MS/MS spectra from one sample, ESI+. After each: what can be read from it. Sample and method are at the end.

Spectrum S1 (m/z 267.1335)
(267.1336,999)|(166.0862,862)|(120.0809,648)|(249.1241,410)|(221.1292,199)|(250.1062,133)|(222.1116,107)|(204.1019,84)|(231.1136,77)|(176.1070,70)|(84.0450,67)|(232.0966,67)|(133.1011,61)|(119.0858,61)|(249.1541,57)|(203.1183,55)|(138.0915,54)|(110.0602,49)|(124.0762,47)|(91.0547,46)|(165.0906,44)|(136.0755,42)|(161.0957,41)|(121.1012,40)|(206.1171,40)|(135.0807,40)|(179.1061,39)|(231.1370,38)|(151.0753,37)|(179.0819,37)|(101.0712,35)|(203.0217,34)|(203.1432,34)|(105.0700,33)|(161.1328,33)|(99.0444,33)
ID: Likely formula C13H18N2O4 ([M+H]+, ion C13H19N2O4+). Class: Carboxylic acids and derivatives. Confidence 0.95. Eluted at 148 s.
Peak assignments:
84.0450 C4H6NO+
91.0547 C7H7+
101.0712 C4H9N2O+
110.0602 C6H8NO+
119.0858 C9H11+
120.0809 C8H10N+
121.1012 C9H13+
124.0762 C7H10NO+
133.1011 C10H13+
135.0807 C9H11O+
136.0755 C8H10NO+
138.0915 C8H12NO+
151.0753 C9H11O2+
161.0957 C11H13O+
165.0906 C10H13O2+
166.0862 C9H12NO2+
176.1070 C11H14NO+ (loss of C2H5NO3)
179.0819 C9H11N2O2+ (loss of C4H8O2)
179.1061 C11H15O2+ (loss of C2H4N2O2)
203.1183 C12H15N2O+ (loss of CH2O2 + H2O)
204.1019 C12H14NO2+ (loss of CH5NO2)
206.1171 C12H16NO2+ (loss of CH3NO2)
221.1292 C12H17N2O2+ (loss of CH2O2)
231.1136 C13H15N2O2+ (loss of 2 H2O)
232.0966 C13H14NO3+ (loss of H2O + NH3)
249.1241 C13H17N2O3+ (loss of H2O)
267.1336 C13H19N2O4+ (precursor)

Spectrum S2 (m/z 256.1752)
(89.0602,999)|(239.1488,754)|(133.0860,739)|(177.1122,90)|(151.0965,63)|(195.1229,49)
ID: Best structure, with high confidence: pentaethylene glycol, OCCOCCOCCOCCOCCO (C10H22O6, [M+NH4]+). Confidence 0.91. Eluted at 156 s.
Peak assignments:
89.0602 C4H9O2+ (piece *CCOCCO)
133.0860 C6H13O3+ (piece *CCOCCOCCO)
151.0965 C6H15O4+ (piece *OCCOCCOCCO)
177.1122 C8H17O4+ (piece *CCOCCOCCOCCO)
195.1229 C8H19O5+ (piece *OCCOCCOCCOCCO)
239.1488 C10H23O6+ (loss of NH3)
Candidates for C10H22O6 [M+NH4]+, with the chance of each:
pentaethylene glycol, OCCOCCOCCOCCOCCO (0.91)
other (0.09)

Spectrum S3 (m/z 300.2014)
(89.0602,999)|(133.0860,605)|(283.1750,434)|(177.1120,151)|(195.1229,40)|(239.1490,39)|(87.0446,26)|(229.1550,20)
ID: Best structure, with high confidence: Hexaethylene glycol, OCCOCCOCCOCCOCCOCCO (C12H26O7, [M+NH4]+). Confidence 0.95. Eluted at 164 s.
Peak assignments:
89.0602 C4H9O2+ (piece *CCOCCO)
133.0860 C6H13O3+ (piece *CCOCCOCCO)
283.1750 C12H27O7+ (loss of NH3)
Candidates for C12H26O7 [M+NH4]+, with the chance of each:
Hexaethylene glycol, OCCOCCOCCOCCOCCOCCO (0.95)
other (0.05)

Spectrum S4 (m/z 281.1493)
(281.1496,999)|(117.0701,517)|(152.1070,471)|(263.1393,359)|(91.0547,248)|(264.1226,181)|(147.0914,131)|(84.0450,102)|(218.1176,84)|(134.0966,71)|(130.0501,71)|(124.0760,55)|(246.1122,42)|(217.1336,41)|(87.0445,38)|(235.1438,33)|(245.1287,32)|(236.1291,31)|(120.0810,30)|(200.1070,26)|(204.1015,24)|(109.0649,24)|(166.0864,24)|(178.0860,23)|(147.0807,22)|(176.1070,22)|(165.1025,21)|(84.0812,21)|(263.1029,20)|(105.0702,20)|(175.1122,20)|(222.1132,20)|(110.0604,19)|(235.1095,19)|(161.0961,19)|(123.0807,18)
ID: Likely formula C14H20N2O4 ([M+H]+, ion C14H21N2O4+). Confidence 0.85. Eluted at 169 s.
Peak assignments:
84.0450 C4H6NO+
84.0812 C5H10N+
87.0445 C4H7O2+
91.0547 C7H7+
109.0649 C7H9O+
117.0701 C9H9+
120.0810 C8H10N+
124.0760 C7H10NO+
130.0501 C5H8NO3+
134.0966 C9H12N+
147.0807 C10H11O+
147.0914 C9H11N2+
152.1070 C9H14NO+
165.1025 C9H13N2O+
166.0864 C9H12NO2+
176.1070 C11H14NO+
178.0860 C10H12NO2+
200.1070 C13H14NO+ (loss of CH7NO3)
204.1015 C12H14NO2+ (loss of C2H7NO2)
217.1336 C13H17N2O+ (loss of CH2O2 + H2O)
218.1176 C13H16NO2+ (loss of CH5NO2)
235.1438 C13H19N2O2+ (loss of CH2O2)
236.1291 C13H18NO3+ (loss of CH3NO)
245.1287 C14H17N2O2+ (loss of 2 H2O)
246.1122 C14H16NO3+ (loss of H2O + NH3)
263.1393 C14H19N2O3+ (loss of H2O)
281.1496 C14H21N2O4+ (precursor)

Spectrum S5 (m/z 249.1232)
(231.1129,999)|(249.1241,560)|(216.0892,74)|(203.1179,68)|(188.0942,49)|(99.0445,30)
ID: Likely formula C13H16N2O3 ([M+H]+, ion C13H17N2O3+). Confidence 0.95. Eluted at 170 s.
Peak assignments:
203.1179 C12H15N2O+ (loss of CH2O2)
231.1129 C13H15N2O2+ (loss of H2O)
249.1241 C13H17N2O3+ (precursor)

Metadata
Source given for the study: environmental samples
MS platform: Q Exactive
Preparation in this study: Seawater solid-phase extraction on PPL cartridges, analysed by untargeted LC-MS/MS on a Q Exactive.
Material: coastal sea water DOM
Extract: PPL solid-phase extraction
Title: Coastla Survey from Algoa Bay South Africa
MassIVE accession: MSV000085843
